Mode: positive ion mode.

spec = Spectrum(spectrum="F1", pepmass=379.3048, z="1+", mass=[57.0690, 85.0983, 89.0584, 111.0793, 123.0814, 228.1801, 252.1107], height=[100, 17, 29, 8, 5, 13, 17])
Likely formula C20H42O6 ([M+H]+, ion C20H43O6+). tR 2.4 min.
Peak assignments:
  123.0814 C8H11O+
  111.0793 C7H11O+
  89.0584 C4H9O2+
  57.0690 C4H9+
Possible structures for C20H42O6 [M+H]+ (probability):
  2-[2-[2-[2-(2-decoxyethoxy)ethoxy]ethoxy]ethoxy]ethanol, CCCCCCCCCCOCCOCCOCCOCCOCCO 46%
  other 54%

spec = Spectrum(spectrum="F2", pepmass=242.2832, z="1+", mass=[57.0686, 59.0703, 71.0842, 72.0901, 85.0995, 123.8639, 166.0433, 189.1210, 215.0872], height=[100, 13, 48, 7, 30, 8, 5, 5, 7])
Composition C16H36N+; not identified further. tR 2.6 min.
Peak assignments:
  85.0995 C6H13+
  71.0842 C5H11+
  57.0686 C4H9+

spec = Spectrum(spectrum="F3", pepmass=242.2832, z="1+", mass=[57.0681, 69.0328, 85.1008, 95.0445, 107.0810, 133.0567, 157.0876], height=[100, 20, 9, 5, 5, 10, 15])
Composition C16H36N+; not identified further. tR 2.6 min.
Peak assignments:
  85.1008 C6H13+
  57.0681 C4H9+

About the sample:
Sample origin: Antarctic bacteria
Mass spectrometer: Agilent QTOF
Study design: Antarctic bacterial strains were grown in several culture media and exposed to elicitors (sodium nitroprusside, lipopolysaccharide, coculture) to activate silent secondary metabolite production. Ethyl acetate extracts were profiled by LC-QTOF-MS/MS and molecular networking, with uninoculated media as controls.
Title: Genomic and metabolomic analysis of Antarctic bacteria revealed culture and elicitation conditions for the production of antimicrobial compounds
